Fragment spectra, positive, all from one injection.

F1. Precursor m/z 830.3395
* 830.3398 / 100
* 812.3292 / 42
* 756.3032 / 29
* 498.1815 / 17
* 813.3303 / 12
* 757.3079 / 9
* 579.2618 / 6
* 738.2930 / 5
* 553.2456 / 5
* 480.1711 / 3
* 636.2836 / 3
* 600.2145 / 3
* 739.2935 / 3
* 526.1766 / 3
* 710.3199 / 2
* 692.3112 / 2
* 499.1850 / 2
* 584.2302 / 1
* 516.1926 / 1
No annotation. Retention time: 4.6 min.

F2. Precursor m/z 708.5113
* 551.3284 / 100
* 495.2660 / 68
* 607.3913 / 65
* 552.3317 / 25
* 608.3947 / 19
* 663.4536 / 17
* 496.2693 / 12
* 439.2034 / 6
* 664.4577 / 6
Unknown. Retention time: 8.6 min.

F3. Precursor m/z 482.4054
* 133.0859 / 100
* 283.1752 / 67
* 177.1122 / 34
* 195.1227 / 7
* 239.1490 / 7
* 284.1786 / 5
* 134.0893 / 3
Likely formula C25H52O7 ([M+NH4]+, ion C25H56NO7+). Class: Organooxygen compounds. Confidence 0.90. Retention time: 8.0 min.
Fragment ions: m/z 195.1227 C8H19O5+; m/z 239.1490 C10H23O6+; m/z 283.1752 C12H27O7+
Structure candidates for C25H52O7 [M+NH4]+, most likely first: CCCCCCCCCCCCCOCCOCCOCCOCCOCCOCCO (24%); CCCCCCCCCCCC(C)OCCOCCOCCOCCOCCOCCO (in silico) (8%); other (68%)

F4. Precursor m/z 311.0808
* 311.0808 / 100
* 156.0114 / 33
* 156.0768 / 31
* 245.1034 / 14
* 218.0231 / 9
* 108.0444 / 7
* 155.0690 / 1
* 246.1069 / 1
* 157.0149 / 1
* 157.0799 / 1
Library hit: Sulfadimethoxine; C12H14N4O4S; [M+H]+; COc1cc(NS(=O)(=O)c2ccc(N)cc2)nc(OC)n1. (Benzene and substituted derivatives). Retention time: 3.9 min.
Fragment ions: m/z 108.0444 C6H6NO+; m/z 156.0114 C6H6NO2S+ (piece *S(=O)(=O)c1ccc(N)cc1); m/z 156.0768 C6H10N3O2+ (piece *Nc1cc(OC)nc(OC)n1); m/z 218.0231 C6H8N3O4S+ (piece *S(=O)(=O)Nc1cc(OC)nc(OC)n1); m/z 245.1034 C12H13N4O2+ (loss of H2O2S); m/z 311.0808 C12H15N4O4S+ (precursor)

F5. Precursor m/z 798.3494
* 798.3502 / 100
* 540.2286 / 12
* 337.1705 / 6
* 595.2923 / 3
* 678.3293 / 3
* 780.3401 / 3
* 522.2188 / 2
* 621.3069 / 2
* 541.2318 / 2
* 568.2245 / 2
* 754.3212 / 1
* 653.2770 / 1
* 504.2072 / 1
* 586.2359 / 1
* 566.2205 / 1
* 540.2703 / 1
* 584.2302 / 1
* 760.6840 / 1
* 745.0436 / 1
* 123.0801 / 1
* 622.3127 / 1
No annotation. Retention time: 5.8 min.

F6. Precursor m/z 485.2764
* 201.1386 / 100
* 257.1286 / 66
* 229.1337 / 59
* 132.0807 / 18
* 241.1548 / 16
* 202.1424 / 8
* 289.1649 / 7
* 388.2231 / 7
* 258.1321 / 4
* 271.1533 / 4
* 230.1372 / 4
Likely formula C26H36N4O5 ([M+H]+, ion C26H37N4O5+). Confidence 0.95. Retention time: 3.7 min.
Fragment ions: m/z 132.0807 C9H10N+; m/z 201.1386 C13H17N2+; m/z 229.1337 C14H17N2O+; m/z 241.1548 C12H21N2O3+; m/z 257.1286 C15H17N2O2+; m/z 388.2231 C21H30N3O4+ (loss of C5H7NO)

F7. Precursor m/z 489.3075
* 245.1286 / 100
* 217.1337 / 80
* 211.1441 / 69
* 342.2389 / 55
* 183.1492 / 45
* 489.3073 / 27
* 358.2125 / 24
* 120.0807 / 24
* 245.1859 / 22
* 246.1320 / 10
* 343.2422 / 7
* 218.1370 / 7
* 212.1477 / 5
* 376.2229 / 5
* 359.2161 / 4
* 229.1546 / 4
Likely formula C26H40N4O5 ([M+H]+, ion C26H41N4O5+). Class: Polypeptides. Confidence 1.00. Retention time: 3.7 min.
Fragment ions: m/z 120.0807 C8H10N+; m/z 183.1492 C10H19N2O+; m/z 211.1441 C11H19N2O2+; m/z 217.1337 C13H17N2O+; m/z 245.1286 C14H17N2O2+; m/z 245.1859 C12H25N2O3+; m/z 342.2389 C17H32N3O4+; m/z 358.2125 C20H28N3O3+; m/z 376.2229 C20H30N3O4+; m/z 489.3073 C26H41N4O5+ (precursor)

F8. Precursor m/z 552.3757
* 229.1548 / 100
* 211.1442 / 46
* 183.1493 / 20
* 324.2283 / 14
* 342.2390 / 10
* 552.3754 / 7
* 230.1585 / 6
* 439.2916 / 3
Likely formula C28H49N5O6 ([M+H]+, ion C28H50N5O6+). Confidence 0.98. Retention time: 3.9 min.
Fragment ions: m/z 183.1493 C10H19N2O+; m/z 211.1442 C11H19N2O2+; m/z 229.1548 C11H21N2O3+; m/z 324.2283 C17H30N3O3+; m/z 342.2390 C17H32N3O4+; m/z 552.3754 C28H50N5O6+ (precursor)
Structure candidates for C28H49N5O6 [M+H]+, most likely first: CC(C)CC(N)C(=O)N1CCCC1C(=O)NC(CC(C)C)C(=O)N1CCCC1C(=O)NC(CC(C)C)C(=O)O (33%); CCC(C)C(N)C(=O)N1CCCC1C(=O)NC(C(=O)N1CCCC1C(=O)NC(C(=O)O)C(C)CC)C(C)CC (in silico) (10%); other (57%)

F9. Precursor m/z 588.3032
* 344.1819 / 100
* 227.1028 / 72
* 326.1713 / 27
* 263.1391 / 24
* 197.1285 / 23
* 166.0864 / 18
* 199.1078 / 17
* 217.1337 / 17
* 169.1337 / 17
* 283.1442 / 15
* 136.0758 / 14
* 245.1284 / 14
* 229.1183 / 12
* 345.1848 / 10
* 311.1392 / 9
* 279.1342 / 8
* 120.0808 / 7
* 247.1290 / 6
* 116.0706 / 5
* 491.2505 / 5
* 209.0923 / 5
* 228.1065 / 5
Likely formula C29H41N5O8 ([M+H]+, ion C29H42N5O8+). Class: Polypeptides. Confidence 0.99. Retention time: 3.0 min.
Fragment ions: m/z 116.0706 C5H10NO2+; m/z 120.0808 C8H10N+; m/z 136.0758 C8H10NO+; m/z 166.0864 C9H12NO2+; m/z 169.1337 C9H17N2O+; m/z 197.1285 C10H17N2O2+; m/z 199.1078 C9H15N2O3+; m/z 209.0923 C10H13N2O3+; m/z 217.1337 C13H17N2O+; m/z 227.1028 C10H15N2O4+; m/z 229.1183 C10H17N2O4+; m/z 245.1284 C14H17N2O2+; m/z 247.1290 C10H19N2O5+; m/z 263.1391 C14H19N2O3+; m/z 279.1342 C14H19N2O4+; m/z 283.1442 C17H19N2O2+; m/z 311.1392 C18H19N2O3+; m/z 326.1713 C15H24N3O5+; m/z 344.1819 C15H26N3O6+; m/z 491.2505 C24H35N4O7+ (loss of C5H7NO)

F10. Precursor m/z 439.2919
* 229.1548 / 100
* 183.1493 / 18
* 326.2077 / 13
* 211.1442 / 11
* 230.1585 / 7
Likely formula C22H38N4O5 ([M+H]+, ion C22H39N4O5+). Confidence 0.98. Retention time: 3.4 min.
Fragment ions: m/z 183.1493 C10H19N2O+; m/z 211.1442 C11H19N2O2+; m/z 229.1548 C11H21N2O3+; m/z 326.2077 C16H28N3O4+
Structure candidates for C22H38N4O5 [M+H]+, most likely first: CC(C)CC(N)C(=O)N1CCCC1C(=O)N1CCCC1C(=O)NC(CC(C)C)C(=O)O (13%); CCC(C)C(N)C(=O)N1CCCC1C(=O)N1CCCC1C(=O)NC(CC(C)C)C(=O)O (in silico) (6%); CCC(C)C(N)C(=O)N1CCCC1C(=O)N1CCCC1C(=O)NC(C(=O)O)C(C)CC (in silico) (5%); CCC(C)C(NC(=O)C1CCCN1C(=O)C1CCCN1C(=O)C(N)CC(C)C)C(=O)O (in silico) (4%); other (72%)

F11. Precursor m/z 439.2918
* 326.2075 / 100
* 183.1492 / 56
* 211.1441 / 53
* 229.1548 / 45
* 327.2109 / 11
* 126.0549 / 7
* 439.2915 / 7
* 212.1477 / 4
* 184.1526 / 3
Likely formula C22H38N4O5 ([M+H]+, ion C22H39N4O5+). Class: Polypeptides. Confidence 1.00. Retention time: 2.9 min.
Fragment ions: m/z 126.0549 C6H8NO2+; m/z 183.1492 C10H19N2O+; m/z 211.1441 C11H19N2O2+; m/z 229.1548 C11H21N2O3+; m/z 326.2075 C16H28N3O4+; m/z 439.2915 C22H39N4O5+ (precursor)
Structure candidates for C22H38N4O5 [M+H]+, most likely first: CC(C)CC(N)C(=O)N1CCCC1C(=O)N1CCCC1C(=O)NC(CC(C)C)C(=O)O (9%); CCC(C)C(N)C(=O)N1CCCC1C(=O)N1CCCC1C(=O)NC(CC(C)C)C(=O)O (in silico) (7%); CCC(C)C(NC(=O)C1CCCN1C(=O)C1CCCN1C(=O)C(N)CC(C)C)C(=O)O (in silico) (4%); CCC(C)C(N)C(=O)N1CCCC1C(=O)N1CCCC1C(=O)NC(C(=O)O)C(C)CC (in silico) (4%); other (76%)

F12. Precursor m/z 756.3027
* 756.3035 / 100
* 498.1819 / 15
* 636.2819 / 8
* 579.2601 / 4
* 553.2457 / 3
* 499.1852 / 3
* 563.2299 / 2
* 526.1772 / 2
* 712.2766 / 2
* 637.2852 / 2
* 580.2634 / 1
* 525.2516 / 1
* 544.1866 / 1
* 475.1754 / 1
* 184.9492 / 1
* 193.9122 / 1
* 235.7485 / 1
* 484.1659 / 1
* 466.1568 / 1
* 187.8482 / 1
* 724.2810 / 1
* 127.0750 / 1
No confident match or formula. Retention time: 5.4 min.

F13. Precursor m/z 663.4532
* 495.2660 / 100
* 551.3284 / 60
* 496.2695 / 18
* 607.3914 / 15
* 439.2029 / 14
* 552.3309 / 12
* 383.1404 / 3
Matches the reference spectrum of Tris(2,4-di-tert-butylphenyl)phosphate. Formula C42H63O4P, ion [M+H]+, structure CC(C)(C)c1ccc(OP(=O)(Oc2ccc(C(C)(C)C)cc2C(C)(C)C)Oc2ccc(C(C)(C)C)cc2C(C)(C)C)c(C(C)(C)C)c1. No standard was run, so an isomer is possible. Retention time: 8.7 min.
Fragment ions: m/z 383.1404 C22H24O4P+; m/z 439.2029 C26H32O4P+; m/z 495.2660 C30H40O4P+; m/z 551.3284 C34H48O4P+; m/z 607.3914 C38H56O4P+ (loss of C4H8)

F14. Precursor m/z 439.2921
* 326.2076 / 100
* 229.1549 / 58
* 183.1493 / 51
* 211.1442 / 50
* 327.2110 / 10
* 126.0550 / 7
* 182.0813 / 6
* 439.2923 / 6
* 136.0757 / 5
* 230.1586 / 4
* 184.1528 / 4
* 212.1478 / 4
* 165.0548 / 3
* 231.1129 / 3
Likely formula C22H38N4O5 ([M+H]+, ion C22H39N4O5+). Class: Polypeptides. Confidence 1.00. Retention time: 3.2 min.
Fragment ions: m/z 126.0550 C6H8NO2+; m/z 136.0757 C8H10NO+; m/z 182.0813 C9H12NO3+; m/z 183.1493 C10H19N2O+; m/z 211.1442 C11H19N2O2+; m/z 229.1549 C11H21N2O3+; m/z 326.2076 C16H28N3O4+; m/z 439.2923 C22H39N4O5+ (precursor)
Structure candidates for C22H38N4O5 [M+H]+, most likely first: CC(C)CC(N)C(=O)N1CCCC1C(=O)N1CCCC1C(=O)NC(CC(C)C)C(=O)O (9%); CCC(C)C(N)C(=O)N1CCCC1C(=O)N1CCCC1C(=O)NC(CC(C)C)C(=O)O (in silico) (7%); CCC(C)C(NC(=O)C1CCCN1C(=O)C1CCCN1C(=O)C(N)CC(C)C)C(=O)O (in silico) (4%); CCC(C)C(N)C(=O)N1CCCC1C(=O)N1CCCC1C(=O)NC(C(=O)O)C(C)CC (in silico) (4%); other (76%)

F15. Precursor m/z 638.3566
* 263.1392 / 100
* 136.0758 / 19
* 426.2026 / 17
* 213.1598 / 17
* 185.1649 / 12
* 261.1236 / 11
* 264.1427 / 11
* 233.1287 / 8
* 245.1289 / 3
Likely formula C34H47N5O7 ([M+H]+, ion C34H48N5O7+). Class: Polypeptides. Confidence 0.92. Retention time: 3.8 min.
Fragment ions: m/z 136.0758 C8H10NO+; m/z 185.1649 C10H21N2O+; m/z 213.1598 C11H21N2O2+; m/z 233.1287 C13H17N2O2+; m/z 261.1236 C14H17N2O3+; m/z 263.1392 C14H19N2O3+; m/z 426.2026 C23H28N3O5+

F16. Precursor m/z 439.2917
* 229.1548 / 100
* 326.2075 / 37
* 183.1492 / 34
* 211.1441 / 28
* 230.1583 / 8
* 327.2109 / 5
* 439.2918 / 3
Likely formula C22H38N4O5 ([M+H]+, ion C22H39N4O5+). Class: Polypeptides. Confidence 0.99. Retention time: 3.0 min.
Fragment ions: m/z 183.1492 C10H19N2O+; m/z 211.1441 C11H19N2O2+; m/z 229.1548 C11H21N2O3+; m/z 326.2075 C16H28N3O4+; m/z 439.2918 C22H39N4O5+ (precursor)
Structure candidates for C22H38N4O5 [M+H]+, most likely first: CC(C)CC(N)C(=O)N1CCCC1C(=O)N1CCCC1C(=O)NC(CC(C)C)C(=O)O (9%); CCC(C)C(N)C(=O)N1CCCC1C(=O)N1CCCC1C(=O)NC(CC(C)C)C(=O)O (in silico) (7%); CCC(C)C(NC(=O)C1CCCN1C(=O)C1CCCN1C(=O)C(N)CC(C)C)C(=O)O (in silico) (4%); CCC(C)C(N)C(=O)N1CCCC1C(=O)N1CCCC1C(=O)NC(C(=O)O)C(C)CC (in silico) (4%); other (76%)

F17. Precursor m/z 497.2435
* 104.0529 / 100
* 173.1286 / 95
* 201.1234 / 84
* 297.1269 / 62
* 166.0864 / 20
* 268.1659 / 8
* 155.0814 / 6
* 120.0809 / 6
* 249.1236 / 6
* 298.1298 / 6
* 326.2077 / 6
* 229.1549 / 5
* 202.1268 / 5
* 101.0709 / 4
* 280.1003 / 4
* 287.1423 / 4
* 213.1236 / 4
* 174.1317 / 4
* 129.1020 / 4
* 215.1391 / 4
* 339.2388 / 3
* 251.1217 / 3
Likely formula C23H36N4O6S ([M+H]+, ion C23H37N4O6S+). Confidence 0.99. Retention time: 3.1 min.
Fragment ions: m/z 101.0709 C4H9N2O+; m/z 104.0529 C4H10NS+; m/z 120.0809 C8H10N+; m/z 155.0814 C7H11N2O2+; m/z 166.0864 C9H12NO2+; m/z 173.1286 C8H17N2O2+; m/z 201.1234 C9H17N2O3+; m/z 229.1549 C11H21N2O3+; m/z 249.1236 C13H17N2O3+; m/z 268.1659 C13H22N3O3+; m/z 280.1003 C14H18NO3S+; m/z 297.1269 C14H21N2O3S+; m/z 326.2077 C16H28N3O4+

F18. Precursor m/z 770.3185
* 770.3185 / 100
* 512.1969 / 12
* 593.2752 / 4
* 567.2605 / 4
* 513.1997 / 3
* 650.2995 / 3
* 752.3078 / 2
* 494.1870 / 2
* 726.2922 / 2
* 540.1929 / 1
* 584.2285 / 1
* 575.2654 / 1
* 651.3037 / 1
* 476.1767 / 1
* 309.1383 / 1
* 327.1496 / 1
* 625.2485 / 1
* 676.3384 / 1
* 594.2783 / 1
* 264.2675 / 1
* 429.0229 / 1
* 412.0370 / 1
Unassigned. Retention time: 5.2 min.

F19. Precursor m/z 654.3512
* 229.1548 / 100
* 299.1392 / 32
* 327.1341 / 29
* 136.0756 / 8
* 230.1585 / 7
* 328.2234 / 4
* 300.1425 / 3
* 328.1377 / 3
The ion is C34H48N5O8+. Confidence 0.98. Retention time: 3.5 min.
Fragment ions: m/z 136.0756 C8H10NO+; m/z 229.1548 C11H21N2O3+; m/z 299.1392 C17H19N2O3+; m/z 327.1341 C18H19N2O4+; m/z 328.2234 C16H30N3O4+

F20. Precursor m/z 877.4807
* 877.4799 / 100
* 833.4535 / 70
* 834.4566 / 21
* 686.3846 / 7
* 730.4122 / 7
Likely formula C43H66N8O10 ([M+Na]+, ion C43H66N8NaO10+). Confidence 0.97. Retention time: 3.7 min.
Fragment ions: m/z 686.3846 C32H53N7NaO8+; m/z 877.4799 C43H66N8NaO10+ (precursor)

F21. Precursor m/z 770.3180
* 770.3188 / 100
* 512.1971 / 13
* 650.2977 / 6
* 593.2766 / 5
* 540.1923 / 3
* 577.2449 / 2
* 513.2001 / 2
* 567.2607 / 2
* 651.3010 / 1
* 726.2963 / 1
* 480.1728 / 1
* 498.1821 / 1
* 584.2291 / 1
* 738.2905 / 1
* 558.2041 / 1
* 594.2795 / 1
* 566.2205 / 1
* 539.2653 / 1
No confident match or formula. Retention time: 5.6 min.

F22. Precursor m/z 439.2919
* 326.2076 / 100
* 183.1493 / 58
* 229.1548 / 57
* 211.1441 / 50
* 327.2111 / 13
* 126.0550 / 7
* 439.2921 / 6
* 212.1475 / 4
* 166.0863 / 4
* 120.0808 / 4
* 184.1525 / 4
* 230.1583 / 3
Likely formula C22H38N4O5 ([M+H]+, ion C22H39N4O5+). Class: Polypeptides. Confidence 1.00. Retention time: 3.3 min.
Fragment ions: m/z 120.0808 C8H10N+; m/z 126.0550 C6H8NO2+; m/z 166.0863 C9H12NO2+; m/z 183.1493 C10H19N2O+; m/z 211.1441 C11H19N2O2+; m/z 229.1548 C11H21N2O3+; m/z 326.2076 C16H28N3O4+; m/z 439.2921 C22H39N4O5+ (precursor)
Structure candidates for C22H38N4O5 [M+H]+, most likely first: CC(C)CC(N)C(=O)N1CCCC1C(=O)N1CCCC1C(=O)NC(CC(C)C)C(=O)O (9%); CCC(C)C(N)C(=O)N1CCCC1C(=O)N1CCCC1C(=O)NC(CC(C)C)C(=O)O (in silico) (7%); CCC(C)C(NC(=O)C1CCCN1C(=O)C1CCCN1C(=O)C(N)CC(C)C)C(=O)O (in silico) (4%); CCC(C)C(N)C(=O)N1CCCC1C(=O)N1CCCC1C(=O)NC(C(=O)O)C(C)CC (in silico) (4%); other (76%)

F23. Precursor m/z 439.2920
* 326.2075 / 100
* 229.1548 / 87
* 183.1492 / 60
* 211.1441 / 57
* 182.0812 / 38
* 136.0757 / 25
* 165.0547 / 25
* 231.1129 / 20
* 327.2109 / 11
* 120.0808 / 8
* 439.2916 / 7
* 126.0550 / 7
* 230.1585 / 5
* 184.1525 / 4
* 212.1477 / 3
Likely formula C22H38N4O5 ([M+H]+, ion C22H39N4O5+). Confidence 0.96. Retention time: 3.1 min.
Fragment ions: m/z 120.0808 C8H10N+; m/z 126.0550 C6H8NO2+; m/z 136.0757 C8H10NO+; m/z 165.0547 C9H9O3+; m/z 182.0812 C9H12NO3+; m/z 183.1492 C10H19N2O+; m/z 211.1441 C11H19N2O2+; m/z 229.1548 C11H21N2O3+; m/z 231.1129 C13H15N2O2+; m/z 326.2075 C16H28N3O4+; m/z 439.2916 C22H39N4O5+ (precursor)
Structure candidates for C22H38N4O5 [M+H]+, most likely first: CC(C)CC(N)C(=O)N1CCCC1C(=O)N1CCCC1C(=O)NC(CC(C)C)C(=O)O (9%); CCC(C)C(N)C(=O)N1CCCC1C(=O)N1CCCC1C(=O)NC(CC(C)C)C(=O)O (in silico) (7%); CCC(C)C(NC(=O)C1CCCN1C(=O)C1CCCN1C(=O)C(N)CC(C)C)C(=O)O (in silico) (4%); CCC(C)C(N)C(=O)N1CCCC1C(=O)N1CCCC1C(=O)NC(C(=O)O)C(C)CC (in silico) (4%); other (76%)

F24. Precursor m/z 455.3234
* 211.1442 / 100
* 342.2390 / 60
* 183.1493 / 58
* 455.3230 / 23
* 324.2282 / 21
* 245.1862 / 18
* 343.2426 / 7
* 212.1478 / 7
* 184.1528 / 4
Likely formula C23H42N4O5 ([M+H]+, ion C23H43N4O5+). Confidence 1.00. Retention time: 3.6 min.
Fragment ions: m/z 183.1493 C10H19N2O+; m/z 211.1442 C11H19N2O2+; m/z 245.1862 C12H25N2O3+; m/z 324.2282 C17H30N3O3+; m/z 342.2390 C17H32N3O4+; m/z 455.3230 C23H43N4O5+ (precursor)

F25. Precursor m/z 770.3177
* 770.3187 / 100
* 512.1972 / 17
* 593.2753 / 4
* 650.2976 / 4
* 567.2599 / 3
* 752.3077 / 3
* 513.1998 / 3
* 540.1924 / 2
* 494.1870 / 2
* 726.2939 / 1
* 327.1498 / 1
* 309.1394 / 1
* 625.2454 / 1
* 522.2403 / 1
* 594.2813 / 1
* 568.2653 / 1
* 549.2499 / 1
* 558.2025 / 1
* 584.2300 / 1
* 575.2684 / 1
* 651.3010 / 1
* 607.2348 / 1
No confident match or formula. Retention time: 5.1 min.

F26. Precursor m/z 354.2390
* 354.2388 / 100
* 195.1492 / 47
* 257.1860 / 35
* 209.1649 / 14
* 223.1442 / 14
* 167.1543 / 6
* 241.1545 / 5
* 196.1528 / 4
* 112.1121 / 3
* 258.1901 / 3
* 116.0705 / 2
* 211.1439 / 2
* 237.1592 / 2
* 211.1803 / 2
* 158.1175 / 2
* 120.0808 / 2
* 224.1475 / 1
Likely formula C18H31N3O4 ([M+H]+, ion C18H32N3O4+). Class: Carboxylic acids and derivatives. Confidence 0.97. Retention time: 3.0 min.
Fragment ions: m/z 112.1121 C7H14N+; m/z 116.0705 C5H10NO2+; m/z 167.1543 C10H19N2+; m/z 195.1492 C11H19N2O+; m/z 209.1649 C12H21N2O+; m/z 211.1439 C11H19N2O2+; m/z 211.1803 C12H23N2O+; m/z 223.1442 C12H19N2O2+; m/z 237.1592 C13H21N2O2+; m/z 241.1545 C12H21N2O3+; m/z 257.1860 C13H25N2O3+ (loss of C5H7NO); m/z 354.2388 C18H32N3O4+ (precursor)

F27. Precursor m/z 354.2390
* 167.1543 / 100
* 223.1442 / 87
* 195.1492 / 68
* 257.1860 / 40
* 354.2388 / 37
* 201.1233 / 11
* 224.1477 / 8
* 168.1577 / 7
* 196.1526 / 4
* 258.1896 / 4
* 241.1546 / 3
Likely formula C18H31N3O4 ([M+H]+, ion C18H32N3O4+). Confidence 0.92. Retention time: 3.1 min.
Fragment ions: m/z 167.1543 C10H19N2+; m/z 195.1492 C11H19N2O+; m/z 201.1233 C9H17N2O3+; m/z 223.1442 C12H19N2O2+; m/z 257.1860 C13H25N2O3+ (loss of C5H7NO); m/z 354.2388 C18H32N3O4+ (precursor)

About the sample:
Organism: Mycolicibacterium sp. BK598
MS platform: Q Exactive
Study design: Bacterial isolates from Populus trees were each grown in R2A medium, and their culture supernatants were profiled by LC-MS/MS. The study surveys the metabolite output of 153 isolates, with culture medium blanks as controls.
Run details: extract: methanol-water (1:1); method: C18 reverse phase, positive mode, Q Exactive; material: culture supernatant; strain: Mycolicibacterium sp. BK598; medium: R2A
Project: Populus trees 153 microbial isolates
Repository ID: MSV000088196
